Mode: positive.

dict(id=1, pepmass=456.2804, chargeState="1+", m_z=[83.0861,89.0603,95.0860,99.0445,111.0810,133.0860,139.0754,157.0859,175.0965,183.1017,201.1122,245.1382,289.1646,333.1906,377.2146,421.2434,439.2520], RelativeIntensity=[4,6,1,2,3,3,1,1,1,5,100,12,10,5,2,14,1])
Likely formula C20H38O10 ([M+NH4]+, ion C20H42NO10+). RT 5.9 min.
Assigned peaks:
83.0861 C6H11+
89.0603 C4H9O2+
183.1017 C10H15O3+
201.1122 C10H17O4+
245.1382 C12H21O5+
421.2434 C20H37O9+ (loss of H2O + NH3)
Candidates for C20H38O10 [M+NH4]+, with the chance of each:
O=C(O)CCCCCCC(=O)OCCOCCOCCOCCOCCOCCO (in silico) 18%
other 82%

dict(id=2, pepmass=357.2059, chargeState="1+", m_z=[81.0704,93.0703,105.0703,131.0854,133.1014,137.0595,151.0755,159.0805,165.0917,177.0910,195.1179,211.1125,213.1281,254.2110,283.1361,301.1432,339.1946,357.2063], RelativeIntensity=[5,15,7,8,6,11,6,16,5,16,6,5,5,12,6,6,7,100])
Ion formula C22H29O4+; adduct and structure open. RT 5.8 min.
Assigned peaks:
81.0704 C6H9+
93.0703 C7H9+
105.0703 C8H9+
131.0854 C10H11+
133.1014 C10H13+
137.0595 C8H9O2+
151.0755 C9H11O2+
159.0805 C11H11O+ (loss of C11H18O3)
165.0917 C10H13O2+ (loss of C12H16O2)
177.0910 C11H13O2+ (loss of C11H16O2)
195.1179 C15H15+ (loss of C7H14O4)
211.1125 C15H15O+ (loss of C7H14O3)
213.1281 C15H17O+ (loss of C7H12O3)
357.2063 C22H29O4+ precursor

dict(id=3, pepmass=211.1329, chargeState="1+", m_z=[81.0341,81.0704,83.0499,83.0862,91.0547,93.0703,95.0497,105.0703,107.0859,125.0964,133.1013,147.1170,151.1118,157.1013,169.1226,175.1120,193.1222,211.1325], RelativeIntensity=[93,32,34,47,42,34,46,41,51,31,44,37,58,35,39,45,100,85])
Ion formula C12H19O3+; adduct and structure open. RT 5.9 min.
Assigned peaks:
81.0341 C5H5O+ (loss of C7H14O2)
81.0704 C6H9+ (loss of C6H10O3)
83.0499 C5H7O+ (loss of C7H12O2)
83.0862 C6H11+ (loss of C6H8O3)
91.0547 C7H7+ (loss of C5H12O3)
93.0703 C7H9+ (loss of C5H10O3)
95.0497 C6H7O+ (loss of C6H12O2)
105.0703 C8H9+ (loss of C4H10O3)
107.0859 C8H11+ (loss of C4H8O3)
125.0964 C8H13O+ (loss of C4H6O2)
133.1013 C10H13+ (loss of C2H6O3)
147.1170 C11H15+ (loss of CH2O2 + H2O)
151.1118 C10H15O+ (loss of C2H4O2)
157.1013 C12H13+ (loss of 3 H2O)
169.1226 C10H17O2+ (loss of C2H2O)
175.1120 C12H15O+ (loss of 2 H2O)
193.1222 C12H17O2+ (loss of H2O)
211.1325 C12H19O3+ precursor

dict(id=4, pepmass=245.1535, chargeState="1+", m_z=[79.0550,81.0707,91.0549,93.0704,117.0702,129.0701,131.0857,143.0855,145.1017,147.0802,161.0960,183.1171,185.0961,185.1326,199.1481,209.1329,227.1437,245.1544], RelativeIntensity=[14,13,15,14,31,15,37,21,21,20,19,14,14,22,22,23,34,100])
Ion formula C16H21O2+; adduct and structure open. RT 5.6 min.
Assigned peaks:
79.0550 C6H7+ (loss of C10H14O2)
81.0707 C6H9+ (loss of C10H12O2)
91.0549 C7H7+ (loss of C9H14O2)
93.0704 C7H9+ (loss of C9H12O2)
117.0702 C9H9+ (loss of C7H12O2)
129.0701 C10H9+ (loss of C6H12O2)
131.0857 C10H11+ (loss of C6H10O2)
143.0855 C11H11+ (loss of C5H10O2)
145.1017 C11H13+ (loss of C5H8O2)
147.0802 C10H11O+ (loss of C6H10O)
161.0960 C11H13O+ (loss of C5H8O)
183.1171 C14H15+ (loss of C2H6O2)
185.0961 C13H13O+ (loss of C3H8O)
185.1326 C14H17+ (loss of C2H4O2)
199.1481 C15H19+ (loss of CH2O2)
209.1329 C16H17+ (loss of 2 H2O)
227.1437 C16H19O+ (loss of H2O)
245.1544 C16H21O2+ precursor

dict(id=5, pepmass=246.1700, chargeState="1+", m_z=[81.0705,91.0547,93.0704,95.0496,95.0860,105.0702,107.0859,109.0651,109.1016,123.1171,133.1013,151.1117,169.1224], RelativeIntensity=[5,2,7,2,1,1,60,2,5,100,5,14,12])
Ion formula C12H24NO4+; adduct and structure open. Likely class: Prenol lipids. RT 5.9 min.
Assigned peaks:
81.0705 C6H9+ (loss of C6H15NO4)
93.0704 C7H9+ (loss of C5H15NO4)
107.0859 C8H11+ (loss of C4H13NO4)
109.1016 C8H13+ (loss of C4H11NO4)
123.1171 C9H15+ (loss of C3H9NO4)
133.1013 C10H13+ (loss of C2H11NO4)
151.1117 C10H15O+ (loss of C2H9NO3)
169.1224 C10H17O2+ (loss of C2H7NO2)

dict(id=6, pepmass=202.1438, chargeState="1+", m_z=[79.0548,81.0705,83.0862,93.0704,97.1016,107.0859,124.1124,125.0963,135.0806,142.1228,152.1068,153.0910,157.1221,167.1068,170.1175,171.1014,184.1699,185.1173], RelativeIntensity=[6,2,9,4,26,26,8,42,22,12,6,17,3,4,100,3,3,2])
Likely formula C10H19NO3 ([M+H]+, ion C10H20NO3+). Likely class: Fatty Acyls. RT 5.6 min.
Assigned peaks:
79.0548 C6H7+ (loss of C4H13NO3)
83.0862 C6H11+ (loss of C4H9NO3)
97.1016 C7H13+ (loss of C3H7NO3)
107.0859 C8H11+ (loss of C2H9NO3)
124.1124 C8H14N+ (loss of C2H6O3)
125.0963 C8H13O+ (loss of C2H7NO2)
135.0806 C9H11O+ (loss of CH9NO2)
142.1228 C8H16NO+ (loss of C2H4O2)
152.1068 C9H14NO+ (loss of CH6O2)
153.0910 C9H13O2+ (loss of CH7NO)
170.1175 C9H16NO2+ (loss of CH4O)
Candidates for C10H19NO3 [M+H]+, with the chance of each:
methyl 9-amino-9-oxononanoate, COC(=O)CCCCCCCC(N)=O 42%
10-amino-10-oxodecanoic acid, NC(=O)CCCCCCCCC(=O)O 3%
8-amino-3,6-dimethyl-8-oxooctanoic acid, CC(CCC(C)CC(=O)O)CC(N)=O 3%
other 52%

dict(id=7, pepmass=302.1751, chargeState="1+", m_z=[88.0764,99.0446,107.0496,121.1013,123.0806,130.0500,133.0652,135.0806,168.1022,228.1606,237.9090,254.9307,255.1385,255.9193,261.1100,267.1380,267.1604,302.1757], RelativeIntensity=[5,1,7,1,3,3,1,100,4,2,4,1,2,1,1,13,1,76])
Ion formula C18H24NO3+; adduct and structure open. Likely class: Benzene and substituted derivatives. RT 6.0 min.
Assigned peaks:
88.0764 C4H10NO+
107.0496 C7H7O+ (loss of C11H17NO2)
135.0806 C9H11O+ (loss of C9H13NO2)
267.1380 C18H19O2+ (loss of H2O + NH3)
302.1757 C18H24NO3+ precursor

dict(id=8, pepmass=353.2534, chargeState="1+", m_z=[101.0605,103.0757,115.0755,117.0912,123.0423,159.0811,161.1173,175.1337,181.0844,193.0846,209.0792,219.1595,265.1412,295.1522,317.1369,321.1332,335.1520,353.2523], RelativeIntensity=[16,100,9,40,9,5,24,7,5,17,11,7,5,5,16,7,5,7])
Likely formula C17H36O7 ([M+H]+, ion C17H37O7+). Likely class: Organooxygen compounds. RT 5.6 min.
Assigned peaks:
101.0605 C5H9O2+
103.0757 C5H11O2+
115.0755 C6H11O2+
117.0912 C6H13O2+
159.0811 C11H11O+ (loss of C6H26O6)
161.1173 C8H17O3+ (loss of C9H20O4)
175.1337 C9H19O3+ (loss of C8H18O4)
219.1595 C11H23O4+ (loss of C6H14O3)
353.2523 C17H37O7+ precursor
Candidates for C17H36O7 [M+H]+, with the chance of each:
CC(O)COC(C)COC(C)COC(C)COC(C)COCCO (in silico) 6%
CC(CO)OCC(C)OCC(C)OCC(C)OCC(C)OCCO (in silico) 6%
other 88%

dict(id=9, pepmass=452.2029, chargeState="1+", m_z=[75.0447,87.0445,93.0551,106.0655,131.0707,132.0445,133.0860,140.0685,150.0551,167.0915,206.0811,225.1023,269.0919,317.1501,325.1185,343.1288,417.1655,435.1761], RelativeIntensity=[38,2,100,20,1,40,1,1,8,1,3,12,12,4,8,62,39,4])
Likely formula C21H26N2O8 ([M+NH4]+, ion C21H30N3O8+). Likely class: Benzene and substituted derivatives. RT 5.5 min.
Assigned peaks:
75.0447 C3H7O2+
93.0551 C3H9O3+
106.0655 C7H8N+
132.0445 C8H6NO+
150.0551 C8H8NO2+
225.1023 C14H13N2O+
325.1185 C18H17N2O4+ (loss of C3H13NO4)
343.1288 C18H19N2O5+ (loss of C3H11NO3)
417.1655 C21H25N2O7+ (loss of H2O + NH3)
Candidates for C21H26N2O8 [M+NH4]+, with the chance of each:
O=C(Nc1ccc(Cc2ccc(NC(=O)OCC(O)CO)cc2)cc1)OCC(O)CO (in silico) 21%
O=C(Nc1ccc(Cc2ccc(NC(=O)OC(CO)CO)cc2)cc1)OC(CO)CO 6%
other 73%

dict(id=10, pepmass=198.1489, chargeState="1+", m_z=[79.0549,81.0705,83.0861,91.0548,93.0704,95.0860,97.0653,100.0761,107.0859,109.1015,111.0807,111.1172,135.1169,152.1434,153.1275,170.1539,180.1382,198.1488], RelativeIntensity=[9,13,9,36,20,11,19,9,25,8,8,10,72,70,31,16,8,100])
Ion formula C11H20NO2+; adduct and structure open. RT 5.9 min.
Assigned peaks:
79.0549 C6H7+ (loss of C5H13NO2)
81.0705 C6H9+ (loss of C5H11NO2)
83.0861 C6H11+ (loss of C5H9NO2)
91.0548 C7H7+ (loss of C4H13NO2)
93.0704 C7H9+ (loss of C4H11NO2)
95.0860 C7H11+ (loss of C4H9NO2)
97.0653 C6H9O+ (loss of C5H11NO)
100.0761 C5H10NO+ (loss of C6H10O)
107.0859 C8H11+ (loss of C3H9NO2)
109.1015 C8H13+ (loss of C3H7NO2)
111.0807 C7H11O+ (loss of C4H9NO)
111.1172 C8H15+ (loss of C3H5NO2)
135.1169 C10H15+ (loss of CH5NO2)
152.1434 C10H18N+ (loss of CH2O2)
153.1275 C10H17O+ (loss of CH3NO)
170.1539 C10H20NO+ (loss of CO)
180.1382 C11H18NO+ (loss of H2O)
198.1488 C11H20NO2+ precursor

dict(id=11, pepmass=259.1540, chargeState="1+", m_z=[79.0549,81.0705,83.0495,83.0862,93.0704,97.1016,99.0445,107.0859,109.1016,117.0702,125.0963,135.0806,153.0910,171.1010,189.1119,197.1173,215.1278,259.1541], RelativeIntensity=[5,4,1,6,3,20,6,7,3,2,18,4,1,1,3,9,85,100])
Ion formula C13H23O5+; adduct and structure open. RT 5.8 min.
Assigned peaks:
79.0549 C6H7+ (loss of C7H16O5)
81.0705 C6H9+ (loss of C7H14O5)
83.0862 C6H11+ (loss of C7H12O5)
97.1016 C7H13+ (loss of C6H10O5)
99.0445 C5H7O2+ (loss of C8H16O3)
107.0859 C8H11+ (loss of C5H12O5)
125.0963 C8H13O+ (loss of C5H10O4)
135.0806 C9H11O+ (loss of C4H12O4)
197.1173 C11H17O3+ (loss of C2H6O2)
215.1278 C11H19O4+ (loss of C2H4O)
259.1541 C13H23O5+ precursor

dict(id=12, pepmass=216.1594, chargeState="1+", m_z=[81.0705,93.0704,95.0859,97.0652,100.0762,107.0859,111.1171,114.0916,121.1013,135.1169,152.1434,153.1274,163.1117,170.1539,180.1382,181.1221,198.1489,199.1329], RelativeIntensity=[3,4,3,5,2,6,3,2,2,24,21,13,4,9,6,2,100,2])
Likely formula C11H21NO3 ([M+H]+, ion C11H22NO3+). RT 5.9 min.
Assigned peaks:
93.0704 C7H9+ (loss of C4H13NO3)
97.0652 C6H9O+ (loss of C5H13NO2)
107.0859 C8H11+ (loss of C3H11NO3)
135.1169 C10H15+ (loss of CH7NO3)
152.1434 C10H18N+ (loss of CH2O2 + H2O)
153.1274 C10H17O+ (loss of CH5NO2)
163.1117 C11H15O+ (loss of 2 H2O + NH3)
170.1539 C10H20NO+ (loss of CH2O2)
180.1382 C11H18NO+ (loss of 2 H2O)
198.1489 C11H20NO2+ (loss of H2O)
Candidates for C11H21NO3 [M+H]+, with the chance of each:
11-amino-11-oxoundecanoic acid, NC(=O)CCCCCCCCCC(=O)O (in silico) 19%
11-amino-2-oxoundecanoic acid, NCCCCCCCCCC(=O)C(=O)O 3%
other 78%

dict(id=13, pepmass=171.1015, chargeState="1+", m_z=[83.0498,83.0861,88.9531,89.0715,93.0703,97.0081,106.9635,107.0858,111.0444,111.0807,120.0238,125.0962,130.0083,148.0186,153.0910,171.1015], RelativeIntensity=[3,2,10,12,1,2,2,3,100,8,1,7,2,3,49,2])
Likely formula C9H14O3 ([M+H]+, ion C9H15O3+). RT 5.7 min.
Assigned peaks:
111.0444 C6H7O2+ (loss of C3H8O)
111.0807 C7H11O+ (loss of C2H4O2)
125.0962 C8H13O+ (loss of CH2O2)
153.0910 C9H13O2+ (loss of H2O)
171.1015 C9H15O3+ precursor
Candidates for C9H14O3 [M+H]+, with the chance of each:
4-hydroxybut-2-enyl 2-methylbut-2-enoate, CC=C(C)C(=O)OCC=CCO 16%
3-Hexenyl pyruvate, CCC=CCCOC(=O)C(C)=O 5%
other 79%

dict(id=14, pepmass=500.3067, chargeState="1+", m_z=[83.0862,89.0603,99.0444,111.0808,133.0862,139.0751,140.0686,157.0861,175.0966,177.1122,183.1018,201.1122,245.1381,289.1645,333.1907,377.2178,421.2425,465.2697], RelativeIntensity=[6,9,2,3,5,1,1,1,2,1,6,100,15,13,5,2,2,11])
Likely formula C22H42O11 ([M+NH4]+, ion C22H46NO11+). RT 6.0 min.
Assigned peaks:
83.0862 C6H11+
89.0603 C4H9O2+
133.0862 C6H13O3+
183.1018 C10H15O3+
201.1122 C10H17O4+
245.1381 C12H21O5+
465.2697 C22H41O10+ (loss of H2O + NH3)

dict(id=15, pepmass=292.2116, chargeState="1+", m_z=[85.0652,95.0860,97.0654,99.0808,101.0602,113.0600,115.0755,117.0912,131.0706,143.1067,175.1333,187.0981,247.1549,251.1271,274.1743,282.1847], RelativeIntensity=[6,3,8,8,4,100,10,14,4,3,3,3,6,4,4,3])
Ion formula C14H30NO5+; adduct and structure open. RT 6.1 min.
Assigned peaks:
85.0652 C5H9O+
97.0654 C6H9O+ (loss of C8H21NO4)
99.0808 C6H11O+ (loss of C8H19NO4)
101.0602 C5H9O2+ (loss of C9H21NO3)
113.0600 C6H9O2+ (loss of C8H21NO3)
115.0755 C6H11O2+ (loss of C8H19NO3)
117.0912 C6H13O2+ (loss of C8H17NO3)
247.1549 C12H23O5+ (loss of C2H7N)

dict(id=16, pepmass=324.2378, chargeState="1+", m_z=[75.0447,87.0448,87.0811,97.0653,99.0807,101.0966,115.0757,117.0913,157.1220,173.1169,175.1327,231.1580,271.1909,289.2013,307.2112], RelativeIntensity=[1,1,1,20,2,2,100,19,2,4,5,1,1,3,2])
Likely formula C15H30O6 ([M+NH4]+, ion C15H34NO6+). RT 5.5 min.
Assigned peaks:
97.0653 C6H9O+
115.0757 C6H11O2+
117.0913 C6H13O2+
173.1169 C9H17O3+ (loss of C6H17NO3)
175.1327 C9H19O3+ (loss of C6H15NO3)

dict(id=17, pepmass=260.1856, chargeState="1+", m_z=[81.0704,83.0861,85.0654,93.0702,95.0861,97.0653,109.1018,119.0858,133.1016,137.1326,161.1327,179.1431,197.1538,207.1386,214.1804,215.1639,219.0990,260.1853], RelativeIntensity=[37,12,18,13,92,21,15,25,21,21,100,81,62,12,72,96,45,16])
Ion formula C13H26NO4+; adduct and structure open. RT 6.0 min.
Assigned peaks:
81.0704 C6H9+ (loss of C7H17NO4)
83.0861 C6H11+ (loss of C7H15NO4)
85.0654 C5H9O+ (loss of C8H17NO3)
93.0702 C7H9+ (loss of C6H17NO4)
95.0861 C7H11+ (loss of C6H15NO4)
97.0653 C6H9O+ (loss of C7H17NO3)
109.1018 C8H13+ (loss of C5H13NO4)
119.0858 C9H11+ (loss of C4H15NO4)
133.1016 C10H13+ (loss of C3H13NO4)
137.1326 C10H17+ (loss of C3H9NO4)
161.1327 C12H17+ (loss of CH9NO4)
179.1431 C12H19O+ (loss of CH7NO3)
197.1538 C12H21O2+ (loss of CH5NO2)
207.1386 C13H19O2+ (loss of 2 H2O + NH3)
214.1804 C12H24NO2+ (loss of CH2O2)
215.1639 C12H23O3+ (loss of CH3NO)
260.1853 C13H26NO4+ precursor

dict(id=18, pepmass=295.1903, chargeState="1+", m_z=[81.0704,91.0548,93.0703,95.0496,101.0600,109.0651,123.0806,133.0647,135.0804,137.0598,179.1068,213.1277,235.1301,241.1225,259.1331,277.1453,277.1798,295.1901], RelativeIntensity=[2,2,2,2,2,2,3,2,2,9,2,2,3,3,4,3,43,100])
Likely formula C17H26O4 ([M+H]+, ion C17H27O4+). RT 5.9 min.
Assigned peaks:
81.0704 C6H9+
91.0548 C7H7+
93.0703 C7H9+
95.0496 C6H7O+
101.0600 C5H9O2+ (loss of C12H18O2)
109.0651 C7H9O+ (loss of C10H18O3)
123.0806 C8H11O+ (loss of C9H16O3)
133.0647 C9H9O+ (loss of C8H18O3)
135.0804 C9H11O+ (loss of C8H16O3)
137.0598 C8H9O2+ (loss of C9H18O2)
179.1068 C11H15O2+ (loss of C6H12O2)
213.1277 C15H17O+ (loss of C2H10O3)
277.1798 C17H25O3+ (loss of H2O)
295.1901 C17H27O4+ precursor

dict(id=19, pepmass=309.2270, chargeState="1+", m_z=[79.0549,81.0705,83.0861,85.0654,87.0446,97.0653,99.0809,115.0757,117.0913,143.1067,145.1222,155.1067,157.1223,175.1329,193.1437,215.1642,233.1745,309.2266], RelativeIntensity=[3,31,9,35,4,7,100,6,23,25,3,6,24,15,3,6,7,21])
Ion formula C15H33O6+; adduct and structure open. Likely class: Organooxygen compounds. RT 5.7 min.
Assigned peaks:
81.0705 C6H9+
83.0861 C6H11+
85.0654 C5H9O+
87.0446 C4H7O2+
97.0653 C6H9O+
99.0809 C6H11O+
115.0757 C6H11O2+ (loss of C9H22O4)
117.0913 C6H13O2+ (loss of C9H20O4)
143.1067 C8H15O2+ (loss of C7H18O4)
155.1067 C9H15O2+ (loss of C6H18O4)
157.1223 C9H17O2+ (loss of C6H16O4)
175.1329 C9H19O3+ (loss of C6H14O3)
215.1642 C12H23O3+ (loss of C3H10O3)
233.1745 C12H25O4+ (loss of C3H8O2)
309.2266 C15H33O6+ precursor

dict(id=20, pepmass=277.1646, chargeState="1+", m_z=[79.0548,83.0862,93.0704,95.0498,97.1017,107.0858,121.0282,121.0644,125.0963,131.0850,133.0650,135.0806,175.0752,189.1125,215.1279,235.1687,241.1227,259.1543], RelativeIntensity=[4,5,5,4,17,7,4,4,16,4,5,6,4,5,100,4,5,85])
Likely formula C13H24O6 ([M+H]+, ion C13H25O6+). RT 5.9 min.
Assigned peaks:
83.0862 C6H11+ (loss of C7H14O6)
93.0704 C7H9+ (loss of C6H16O6)
95.0498 C6H7O+ (loss of C7H18O5)
97.1017 C7H13+ (loss of C6H12O6)
107.0858 C8H11+ (loss of C5H14O6)
121.0644 C8H9O+ (loss of C5H16O5)
125.0963 C8H13O+ (loss of C5H12O5)
133.0650 C9H9O+ (loss of C4H16O5)
135.0806 C9H11O+ (loss of C4H14O5)
189.1125 C9H17O4+ (loss of C4H8O2)
215.1279 C11H19O4+ (loss of C2H6O2)
259.1543 C13H23O5+ (loss of H2O)
Candidates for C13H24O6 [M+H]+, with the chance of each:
bis(2-hydroxyethyl) nonanedioate, O=C(CCCCCCCC(=O)OCCO)OCCO 48%
9-[2-(2-hydroxyethoxy)ethoxy]-9-oxononanoic acid, O=C(O)CCCCCCCC(=O)OCCOCCO 10%
other 42%

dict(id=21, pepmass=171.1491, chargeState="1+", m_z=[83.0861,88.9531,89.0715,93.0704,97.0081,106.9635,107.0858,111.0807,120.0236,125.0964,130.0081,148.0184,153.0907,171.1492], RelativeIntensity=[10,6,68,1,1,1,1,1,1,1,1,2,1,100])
Likely formula C9H18N2O ([M+H]+, ion C9H19N2O+). RT 5.6 min.
Assigned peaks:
83.0861 C6H11+ (loss of C3H8N2O)
89.0715 C3H9N2O+ (loss of C6H10)
171.1492 C9H19N2O+ precursor
Candidates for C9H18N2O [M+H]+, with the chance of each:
2-amino-N-cyclohexylpropanamide, CC(N)C(=O)NC1CCCCC1 8%
2-(methylamino)-N-(1-methylcyclopentyl)acetamide, CNCC(=O)NC1(C)CCCC1 4%
1-Cyclohexyl-3-ethylurea, CCNC(=O)NC1CCCCC1 4%
other 84%

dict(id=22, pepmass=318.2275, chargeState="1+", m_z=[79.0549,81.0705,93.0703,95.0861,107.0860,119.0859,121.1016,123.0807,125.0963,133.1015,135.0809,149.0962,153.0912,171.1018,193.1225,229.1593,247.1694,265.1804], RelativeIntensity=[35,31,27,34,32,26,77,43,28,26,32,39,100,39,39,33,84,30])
Likely formula C16H28O5 ([M+NH4]+, ion C16H32NO5+). RT 6.0 min.
Assigned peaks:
79.0549 C6H7+
81.0705 C6H9+
93.0703 C7H9+
95.0861 C7H11+
107.0860 C8H11+
119.0859 C9H11+ (loss of C7H21NO5)
121.1016 C9H13+ (loss of C7H19NO5)
123.0807 C8H11O+ (loss of C8H21NO4)
125.0963 C8H13O+ (loss of C8H19NO4)
133.1015 C10H13+ (loss of C6H19NO5)
135.0809 C9H11O+ (loss of C7H21NO4)
149.0962 C10H13O+ (loss of C6H19NO4)
153.0912 C9H13O2+ (loss of C7H19NO3)
171.1018 C9H15O3+ (loss of C7H17NO2)
229.1593 C16H21O+ (loss of H11NO4)
247.1694 C16H23O2+ (loss of H9NO3)
265.1804 C16H25O3+ (loss of 2 H2O + NH3)

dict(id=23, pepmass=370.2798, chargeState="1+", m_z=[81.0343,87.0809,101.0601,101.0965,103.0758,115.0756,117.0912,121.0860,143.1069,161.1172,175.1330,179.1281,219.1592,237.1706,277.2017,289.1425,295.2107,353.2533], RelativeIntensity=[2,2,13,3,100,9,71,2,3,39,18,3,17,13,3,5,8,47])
Likely formula C17H36O7 ([M+NH4]+, ion C17H40NO7+). Likely class: Organooxygen compounds. RT 5.6 min.
Assigned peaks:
101.0601 C5H9O2+
103.0758 C5H11O2+
115.0756 C6H11O2+
117.0912 C6H13O2+
161.1172 C8H17O3+
175.1330 C9H19O3+ (loss of C8H21NO4)
237.1706 C11H25O5+ (loss of C6H15NO2)
353.2533 C17H37O7+ (loss of NH3)
Candidates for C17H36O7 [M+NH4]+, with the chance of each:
CC(O)COC(C)COC(C)COC(C)COC(C)COCCO (in silico) 7%
OCCCOCCCOCCCOCCCOCCOCCCO (in silico) 3%
other 90%

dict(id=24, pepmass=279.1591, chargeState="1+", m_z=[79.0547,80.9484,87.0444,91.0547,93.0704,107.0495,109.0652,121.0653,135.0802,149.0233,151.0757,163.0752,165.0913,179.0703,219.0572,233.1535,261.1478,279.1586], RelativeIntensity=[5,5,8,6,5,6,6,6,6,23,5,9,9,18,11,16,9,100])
Ion formula C16H23O4+; adduct and structure open. RT 5.7 min.
Assigned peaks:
79.0547 C6H7+
87.0444 C4H7O2+ (loss of C12H16O2)
91.0547 C7H7+ (loss of C9H16O4)
93.0704 C7H9+ (loss of C9H14O4)
107.0495 C7H7O+ (loss of C9H16O3)
109.0652 C7H9O+ (loss of C9H14O3)
121.0653 C8H9O+ (loss of C8H14O3)
135.0802 C9H11O+ (loss of C7H12O3)
149.0233 C8H5O3+ (loss of C8H18O)
151.0757 C9H11O2+ (loss of C7H12O2)
163.0752 C10H11O2+ (loss of C6H12O2)
165.0913 C10H13O2+ (loss of C6H10O2)
179.0703 C10H11O3+ (loss of C6H12O)
233.1535 C15H21O2+ (loss of CH2O2)
279.1586 C16H23O4+ precursor

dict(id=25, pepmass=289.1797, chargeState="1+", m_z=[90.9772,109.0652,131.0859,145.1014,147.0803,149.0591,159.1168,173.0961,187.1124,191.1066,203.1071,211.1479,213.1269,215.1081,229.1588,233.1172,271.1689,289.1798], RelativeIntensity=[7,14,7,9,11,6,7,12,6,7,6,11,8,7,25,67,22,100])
Ion formula C18H25O3+; adduct and structure open. RT 6.2 min.
Assigned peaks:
109.0652 C7H9O+ (loss of C11H16O2)
131.0859 C10H11+ (loss of C8H14O3)
145.1014 C11H13+ (loss of C7H12O3)
147.0803 C10H11O+ (loss of C8H14O2)
159.1168 C12H15+ (loss of C6H10O3)
173.0961 C12H13O+ (loss of C6H12O2)
187.1124 C13H15O+ (loss of C5H10O2)
191.1066 C12H15O2+ (loss of C6H10O)
203.1071 C13H15O2+ (loss of C5H10O)
211.1479 C16H19+ (loss of C2H6O3)
215.1081 C14H15O2+ (loss of C4H10O)
229.1588 C16H21O+ (loss of C2H4O2)
233.1172 C14H17O3+ (loss of C4H8)
289.1798 C18H25O3+ precursor

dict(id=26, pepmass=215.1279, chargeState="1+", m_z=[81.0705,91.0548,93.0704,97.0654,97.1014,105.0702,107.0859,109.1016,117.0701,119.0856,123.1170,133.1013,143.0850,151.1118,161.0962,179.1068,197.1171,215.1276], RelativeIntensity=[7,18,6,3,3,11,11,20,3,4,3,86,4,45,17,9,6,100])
Level 3: C11H18O4 | [M+H]+ | 2-Undecenedioic acid or isomer | O=C(O)C=CCCCCCCCC(=O)O. Compound class: Lipids and lipid-like molecules / Fatty Acyls. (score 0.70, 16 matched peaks). RT 6.0 min.
Assigned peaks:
81.0705 C6H9+ (loss of C5H10O4)
91.0548 C7H7+ (loss of C4H12O4)
93.0704 C7H9+ (loss of C4H10O4)
105.0702 C8H9+ (loss of C3H10O4)
107.0859 C8H11+ (loss of C3H8O4)
109.1016 C8H13+ (loss of C3H6O4)
123.1170 C9H15+ (loss of C2H4O4)
133.1013 C10H13+ (loss of CH6O4)
151.1118 C10H15O+ (loss of CH2O2 + H2O)
215.1276 C11H19O4+ precursor

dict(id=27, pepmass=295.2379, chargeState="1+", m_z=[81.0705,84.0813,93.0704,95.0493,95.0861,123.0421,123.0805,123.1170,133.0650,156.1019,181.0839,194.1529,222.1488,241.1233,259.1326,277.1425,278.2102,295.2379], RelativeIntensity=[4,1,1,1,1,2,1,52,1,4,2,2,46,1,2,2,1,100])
Ion formula C17H31N2O2+; adduct and structure open. RT 5.6 min.
Assigned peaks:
81.0705 C6H9+
123.1170 C9H15+ (loss of C8H16N2O2)
156.1019 C8H14NO2+ (loss of C9H17N)
222.1488 C13H20NO2+ (loss of C4H11N)
295.2379 C17H31N2O2+ precursor

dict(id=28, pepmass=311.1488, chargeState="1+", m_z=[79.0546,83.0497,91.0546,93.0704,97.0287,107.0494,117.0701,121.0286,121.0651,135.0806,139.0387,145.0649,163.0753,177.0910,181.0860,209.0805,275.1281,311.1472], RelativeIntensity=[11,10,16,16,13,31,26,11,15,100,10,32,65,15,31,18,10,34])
Ion formula C16H23O6+; adduct and structure open. RT 5.6 min.
Assigned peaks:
79.0546 C6H7+
83.0497 C5H7O+
91.0546 C7H7+
93.0704 C7H9+
97.0287 C5H5O2+
107.0494 C7H7O+
117.0701 C9H9+ (loss of C7H14O6)
121.0286 C7H5O2+ (loss of C9H18O4)
121.0651 C8H9O+ (loss of C8H14O5)
135.0806 C9H11O+ (loss of C7H12O5)
139.0387 C7H7O3+ (loss of C9H16O3)
145.0649 C10H9O+ (loss of C6H14O5)
163.0753 C10H11O2+ (loss of C6H12O4)
177.0910 C11H13O2+ (loss of C5H10O4)
181.0860 C10H13O3+ (loss of C6H10O3)
209.0805 C11H13O4+ (loss of C5H10O2)
275.1281 C16H19O4+ (loss of 2 H2O)
311.1472 C16H23O6+ precursor

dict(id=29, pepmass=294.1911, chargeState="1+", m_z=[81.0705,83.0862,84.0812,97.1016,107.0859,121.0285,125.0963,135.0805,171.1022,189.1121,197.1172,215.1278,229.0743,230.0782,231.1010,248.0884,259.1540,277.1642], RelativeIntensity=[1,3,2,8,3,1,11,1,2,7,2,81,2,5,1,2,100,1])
Likely formula C13H24O6 ([M+NH4]+, ion C13H28NO6+). RT 5.8 min.
Assigned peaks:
97.1016 C7H13+ (loss of C6H15NO6)
125.0963 C8H13O+ (loss of C5H15NO5)
189.1121 C9H17O4+ (loss of C4H11NO2)
215.1278 C11H19O4+ (loss of C2H9NO2)
259.1540 C13H23O5+ (loss of H2O + NH3)
Candidates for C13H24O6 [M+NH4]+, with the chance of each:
bis(2-hydroxyethyl) nonanedioate, O=C(CCCCCCCC(=O)OCCO)OCCO 43%
9-[2-(2-hydroxyethoxy)ethoxy]-9-oxononanoic acid, O=C(O)CCCCCCCC(=O)OCCOCCO 18%
bis(2-hydroxyethyl) 2,2-di(propan-2-yl)propanedioate, CC(C)C(C(=O)OCCO)(C(=O)OCCO)C(C)C 7%
other 32%

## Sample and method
Organism or sample type: Pseudo-nitzschia antarctica
Acquired on: Q Exactive
Material: cell extract
Extract: 20% methanol
Method: Q Exactive, positive mode, top5 DDA
Title: Pseudonitzschia Cell Extracts 191228
Tags: Pseudo-Nitzschia, Metabolomics, GNPS
